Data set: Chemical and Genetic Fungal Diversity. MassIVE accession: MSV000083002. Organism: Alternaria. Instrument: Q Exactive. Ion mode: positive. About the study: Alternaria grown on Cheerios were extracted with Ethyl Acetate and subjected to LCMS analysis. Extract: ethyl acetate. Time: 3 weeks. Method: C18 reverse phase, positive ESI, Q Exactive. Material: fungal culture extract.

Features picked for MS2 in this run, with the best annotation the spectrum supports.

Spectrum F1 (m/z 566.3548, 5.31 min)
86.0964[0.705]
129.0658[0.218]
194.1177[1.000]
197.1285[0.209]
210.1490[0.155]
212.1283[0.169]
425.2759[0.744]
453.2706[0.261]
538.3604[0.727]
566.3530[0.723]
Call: C28H48N5O7+; most likely C28H47N5O7 as [M+H]+. No structure assigned. Likely class: Peptidomimetics. (p = 1.00)

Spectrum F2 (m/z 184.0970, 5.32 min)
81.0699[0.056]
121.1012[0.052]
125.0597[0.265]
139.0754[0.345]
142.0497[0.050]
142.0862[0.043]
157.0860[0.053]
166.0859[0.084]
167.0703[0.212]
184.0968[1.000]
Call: C9H14NO3+; most likely C9H13NO3 as [M+H]+. No structure assigned. (p = 0.93).
Possible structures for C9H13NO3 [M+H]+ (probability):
- 3-Aipta, CC(=O)C1=C(O)C(C(C)C)NC1=O 0.20
- something else 0.80

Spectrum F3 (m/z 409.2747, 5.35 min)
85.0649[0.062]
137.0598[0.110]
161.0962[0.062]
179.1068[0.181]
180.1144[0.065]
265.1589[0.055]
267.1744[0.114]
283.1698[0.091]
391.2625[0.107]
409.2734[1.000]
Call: Tentative composition C27H37O3+. This ion alone may not settle the call. (p = 0.80)

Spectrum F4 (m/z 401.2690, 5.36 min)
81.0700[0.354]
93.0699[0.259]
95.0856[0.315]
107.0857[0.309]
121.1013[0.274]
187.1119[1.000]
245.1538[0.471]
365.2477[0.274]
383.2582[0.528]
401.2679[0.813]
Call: The ion is C25H37O4+. (p = 1.00)

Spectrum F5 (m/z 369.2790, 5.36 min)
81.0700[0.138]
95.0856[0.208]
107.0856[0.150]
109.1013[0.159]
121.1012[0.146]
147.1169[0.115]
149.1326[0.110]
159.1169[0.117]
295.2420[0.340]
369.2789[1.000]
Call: The ion is C25H37O2+. (p = 0.98)

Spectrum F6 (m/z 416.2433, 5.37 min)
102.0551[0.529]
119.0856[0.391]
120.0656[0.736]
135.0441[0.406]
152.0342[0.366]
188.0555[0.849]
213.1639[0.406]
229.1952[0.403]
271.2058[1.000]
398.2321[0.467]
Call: The ion is C24H34NO5+. (p = 0.99)

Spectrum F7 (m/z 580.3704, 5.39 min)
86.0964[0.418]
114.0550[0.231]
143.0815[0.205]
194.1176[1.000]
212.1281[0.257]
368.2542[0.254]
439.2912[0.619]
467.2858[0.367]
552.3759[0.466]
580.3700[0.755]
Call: Formula C29H49N5O7, ion [M+H]+. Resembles destruxin B2 (CC(C)C1NC(=O)C2CCCN2C(=O)C(CC(C)C)OC(=O)CCNC(=O)C(C)N(C)C(=O)C(C(C)C)N(C)C1=O) but not peak for peak; possibly an isomer. Compound class: Organic acids and derivatives > Peptidomimetics.

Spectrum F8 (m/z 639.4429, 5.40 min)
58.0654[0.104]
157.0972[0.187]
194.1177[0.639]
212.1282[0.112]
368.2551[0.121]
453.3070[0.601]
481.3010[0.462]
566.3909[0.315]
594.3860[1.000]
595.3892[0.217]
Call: Tentative composition C32H59N6O7+. (p = 0.63)

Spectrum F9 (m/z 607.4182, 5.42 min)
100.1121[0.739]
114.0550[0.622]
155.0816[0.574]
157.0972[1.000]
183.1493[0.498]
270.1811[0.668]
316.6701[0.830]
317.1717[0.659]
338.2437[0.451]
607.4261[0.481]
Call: C31H55N6O6+; most likely C31H54N6O6 as [M+H]+. No structure assigned. (p = 0.95)

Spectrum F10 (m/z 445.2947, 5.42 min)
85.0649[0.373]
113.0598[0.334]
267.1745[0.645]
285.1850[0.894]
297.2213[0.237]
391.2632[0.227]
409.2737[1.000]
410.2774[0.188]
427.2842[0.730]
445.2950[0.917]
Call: The ion is C27H41O5+. (p = 1.00)

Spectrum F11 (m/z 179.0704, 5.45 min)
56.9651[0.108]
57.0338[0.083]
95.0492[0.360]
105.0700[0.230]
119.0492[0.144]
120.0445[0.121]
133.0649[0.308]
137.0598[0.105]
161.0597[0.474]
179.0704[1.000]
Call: C10H11O3+; most likely C10H10O3 as [M+H]+. No structure assigned. (p = 0.88)

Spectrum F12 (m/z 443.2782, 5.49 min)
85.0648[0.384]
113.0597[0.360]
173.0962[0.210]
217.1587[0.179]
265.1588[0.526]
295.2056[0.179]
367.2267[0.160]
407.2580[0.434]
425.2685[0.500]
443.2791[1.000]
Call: The ion is C27H39O5+. (p = 1.00)

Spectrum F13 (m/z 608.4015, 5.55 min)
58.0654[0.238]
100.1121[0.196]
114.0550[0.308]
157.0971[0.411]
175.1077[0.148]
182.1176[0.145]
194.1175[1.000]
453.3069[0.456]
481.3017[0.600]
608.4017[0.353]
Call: C31H54N5O7+; most likely C31H53N5O7 as [M+H]+. No structure assigned. Likely class: Peptidomimetics. (p = 1.00).
Possible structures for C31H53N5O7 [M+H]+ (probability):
- CCC(C)C1NC(=O)C2CCCN2C(=O)C(C(C)CC)OC(=O)CCNC(=O)C(C)N(C)C(=O)C(C(C)CC)N(C)C1=O 0.07
- CCC(C)C1N=C(O)C2CCCN2C(=O)C(CC(C)C)OC(=O)CCN=C(O)C(C)N(C)C(=O)C(C(C)CC)N(C)C1=O 0.06
- something else 0.87

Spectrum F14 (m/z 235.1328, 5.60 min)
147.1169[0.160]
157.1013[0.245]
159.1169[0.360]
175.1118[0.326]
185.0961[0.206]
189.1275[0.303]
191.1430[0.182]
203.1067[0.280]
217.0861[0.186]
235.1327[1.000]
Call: The ion is C14H19O3+. (p = 1.00)

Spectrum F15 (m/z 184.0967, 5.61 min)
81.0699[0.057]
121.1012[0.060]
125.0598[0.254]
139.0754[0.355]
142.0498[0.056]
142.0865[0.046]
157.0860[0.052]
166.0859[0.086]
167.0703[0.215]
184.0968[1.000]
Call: The ion is C9H14NO3+. (p = 1.00)

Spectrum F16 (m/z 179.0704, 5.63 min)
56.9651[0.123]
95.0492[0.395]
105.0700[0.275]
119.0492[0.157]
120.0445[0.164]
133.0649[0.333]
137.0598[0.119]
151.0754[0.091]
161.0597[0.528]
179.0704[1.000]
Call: C10H11O3+; most likely C10H10O3 as [M+H]+. No structure assigned. (p = 0.87)

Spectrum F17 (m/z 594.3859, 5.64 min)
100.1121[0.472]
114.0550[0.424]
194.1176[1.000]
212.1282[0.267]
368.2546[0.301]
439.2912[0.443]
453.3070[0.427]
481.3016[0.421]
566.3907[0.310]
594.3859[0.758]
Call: The ion is C30H52N5O7+. (p = 1.00)

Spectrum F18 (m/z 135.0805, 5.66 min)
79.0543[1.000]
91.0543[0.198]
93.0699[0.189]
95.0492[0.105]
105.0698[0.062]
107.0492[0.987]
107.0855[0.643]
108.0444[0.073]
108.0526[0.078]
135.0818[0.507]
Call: The ion is C9H11O+. (p = 1.00)

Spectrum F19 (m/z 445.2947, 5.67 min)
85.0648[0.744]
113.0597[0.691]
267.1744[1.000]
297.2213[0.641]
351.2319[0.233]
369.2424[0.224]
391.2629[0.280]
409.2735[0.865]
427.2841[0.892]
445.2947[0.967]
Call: The ion is C27H41O5+. (p = 1.00)

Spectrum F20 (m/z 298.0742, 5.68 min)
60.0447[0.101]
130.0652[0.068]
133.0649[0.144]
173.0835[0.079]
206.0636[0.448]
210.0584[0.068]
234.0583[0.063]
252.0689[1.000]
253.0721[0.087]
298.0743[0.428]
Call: C13H16NO5S+; most likely C13H15NO5S as [M+H]+. No structure assigned. (p = 0.88)

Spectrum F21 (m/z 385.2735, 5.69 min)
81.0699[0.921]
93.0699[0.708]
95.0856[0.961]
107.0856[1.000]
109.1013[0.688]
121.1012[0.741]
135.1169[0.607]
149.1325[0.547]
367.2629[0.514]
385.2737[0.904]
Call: Level 2: terpestacin | C25H38O4 | [M+H-H2O]+ | CC1=CCC2(C)C(=O)C(O)=C(C(C)CO)C2CC=C(C)C(O)CCC(C)=CCC1 Regioisomers cannot be ruled out by MS2.

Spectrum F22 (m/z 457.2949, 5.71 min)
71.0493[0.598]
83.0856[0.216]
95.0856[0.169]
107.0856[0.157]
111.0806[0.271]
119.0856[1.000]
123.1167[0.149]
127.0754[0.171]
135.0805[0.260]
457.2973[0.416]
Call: The ion is C28H41O5+. (p = 1.00)

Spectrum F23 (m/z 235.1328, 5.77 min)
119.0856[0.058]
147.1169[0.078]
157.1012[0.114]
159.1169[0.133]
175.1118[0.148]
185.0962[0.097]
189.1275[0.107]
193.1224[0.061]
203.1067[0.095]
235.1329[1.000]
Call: The ion is C14H19O3+. Likely class: Pyrans. (p = 1.00)

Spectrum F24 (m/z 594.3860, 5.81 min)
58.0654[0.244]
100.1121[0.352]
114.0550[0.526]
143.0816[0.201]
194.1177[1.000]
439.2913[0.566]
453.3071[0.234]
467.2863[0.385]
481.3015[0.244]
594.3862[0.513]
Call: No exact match. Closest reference: destruxin B2, CC(C)CC1OC(=O)CCNC(=O)C(C)N(C)C(=O)C(C(C)C)N(C)C(=O)C(C(C)C)NC(=O)C2CCCN2C1=O ([M+H]+ 580.3705), shifted by +14.0157 (+CH2). Likely C30H51N5O7, observed as [M+H]+. The scaffold is a hypothesis.

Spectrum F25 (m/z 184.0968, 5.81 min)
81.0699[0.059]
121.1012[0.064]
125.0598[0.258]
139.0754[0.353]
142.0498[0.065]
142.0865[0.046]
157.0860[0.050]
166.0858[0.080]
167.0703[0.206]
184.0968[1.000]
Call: The ion is C9H14NO3+. (p = 1.00)

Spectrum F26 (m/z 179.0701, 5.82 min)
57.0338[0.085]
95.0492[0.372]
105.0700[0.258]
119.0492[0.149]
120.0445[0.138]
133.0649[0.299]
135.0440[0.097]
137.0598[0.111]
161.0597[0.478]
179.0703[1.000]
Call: C10H11O3+; most likely C10H10O3 as [M+H]+. No structure assigned. (p = 0.86)

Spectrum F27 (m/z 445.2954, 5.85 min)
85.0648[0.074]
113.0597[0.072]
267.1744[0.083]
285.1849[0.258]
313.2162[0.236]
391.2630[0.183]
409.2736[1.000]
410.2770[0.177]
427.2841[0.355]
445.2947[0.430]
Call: The ion is C27H41O5+. (p = 1.00)

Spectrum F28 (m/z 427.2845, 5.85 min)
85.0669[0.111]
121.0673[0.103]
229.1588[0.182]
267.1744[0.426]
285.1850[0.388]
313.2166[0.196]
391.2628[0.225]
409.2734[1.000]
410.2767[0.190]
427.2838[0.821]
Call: The ion is C27H39O4+. (p = 1.00)

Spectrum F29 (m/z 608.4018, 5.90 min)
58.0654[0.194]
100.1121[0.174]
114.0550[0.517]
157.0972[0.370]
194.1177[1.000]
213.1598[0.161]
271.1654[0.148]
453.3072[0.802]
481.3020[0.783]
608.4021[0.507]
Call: The ion is C31H54N5O7+. Likely class: Peptidomimetics. (p = 1.00)

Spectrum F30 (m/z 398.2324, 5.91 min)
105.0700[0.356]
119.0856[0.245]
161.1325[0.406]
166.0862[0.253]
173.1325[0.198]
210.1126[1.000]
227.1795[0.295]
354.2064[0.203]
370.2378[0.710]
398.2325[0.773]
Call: C24H32NO4+; most likely C24H31NO4 as [M+H]+. No structure assigned. (p = 0.95).
Possible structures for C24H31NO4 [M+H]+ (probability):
- Altercrasin E, CC=CC1C=C2C=CC3CC(C)CCC3C2(C)C(=O)C12C(=O)NC(C(C)O)C2=O 0.10
- CC=CC=CC1C=CC2CC(C)C=CC2C1(C)C(O)=C1C(=O)NC(C(C)O)C1=O (in silico) 0.10
- something else 0.80

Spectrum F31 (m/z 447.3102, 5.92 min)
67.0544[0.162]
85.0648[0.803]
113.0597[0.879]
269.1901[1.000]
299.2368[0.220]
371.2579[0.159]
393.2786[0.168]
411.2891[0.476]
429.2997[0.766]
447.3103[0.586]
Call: The ion is C27H43O5+. Likely class: Steroids and steroid derivatives. (p = 1.00)

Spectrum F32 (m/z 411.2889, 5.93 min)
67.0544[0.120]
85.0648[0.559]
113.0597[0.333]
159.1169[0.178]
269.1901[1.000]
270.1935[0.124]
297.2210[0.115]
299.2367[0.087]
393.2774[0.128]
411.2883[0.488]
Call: The ion is C27H39O3+. (p = 1.00)

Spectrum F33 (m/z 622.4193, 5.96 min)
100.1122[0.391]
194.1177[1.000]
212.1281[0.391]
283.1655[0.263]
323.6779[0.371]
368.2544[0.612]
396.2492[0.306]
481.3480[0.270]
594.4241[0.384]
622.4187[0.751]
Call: C32H56N5O7+; most likely C32H55N5O7 as [M+H]+. No structure assigned. (p = 0.99)

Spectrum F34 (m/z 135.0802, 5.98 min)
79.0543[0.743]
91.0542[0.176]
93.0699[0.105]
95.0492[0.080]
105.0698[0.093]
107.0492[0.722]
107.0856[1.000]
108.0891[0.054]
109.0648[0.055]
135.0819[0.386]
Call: The ion is C9H11O+. (p = 1.00)

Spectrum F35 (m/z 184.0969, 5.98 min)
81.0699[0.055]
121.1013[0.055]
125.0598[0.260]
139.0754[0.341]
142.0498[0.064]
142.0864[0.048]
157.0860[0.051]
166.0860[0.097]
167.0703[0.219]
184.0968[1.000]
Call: C9H14NO3+; most likely C9H13NO3 as [M+H]+. No structure assigned. (p = 0.93).
Possible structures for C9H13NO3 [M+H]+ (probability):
- 3-Aipta, CC(=O)C1=C(O)C(C(C)C)NC1=O 0.20
- something else 0.80

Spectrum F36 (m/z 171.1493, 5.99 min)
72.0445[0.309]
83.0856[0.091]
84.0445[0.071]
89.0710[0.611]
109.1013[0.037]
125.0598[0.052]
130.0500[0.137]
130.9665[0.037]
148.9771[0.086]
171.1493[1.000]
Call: C9H19N2O+; most likely C9H18N2O as [M+H]+. No structure assigned. (p = 0.93).
Possible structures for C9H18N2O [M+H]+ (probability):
- 3-Cyclohexyl-1,1-dimethylurea, CN(C)C(=O)NC1CCCCC1 0.14
- something else 0.86

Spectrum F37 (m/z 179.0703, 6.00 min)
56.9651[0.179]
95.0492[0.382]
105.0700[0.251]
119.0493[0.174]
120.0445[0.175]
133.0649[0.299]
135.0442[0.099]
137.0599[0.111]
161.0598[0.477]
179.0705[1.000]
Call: C10H11O3+; most likely C10H10O3 as [M+H]+. No structure assigned. (p = 0.88)

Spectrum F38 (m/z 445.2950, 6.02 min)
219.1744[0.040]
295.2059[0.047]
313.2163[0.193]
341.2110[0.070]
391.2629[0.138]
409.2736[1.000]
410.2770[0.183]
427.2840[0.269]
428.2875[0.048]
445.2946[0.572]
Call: The ion is C27H41O5+. (p = 1.00)
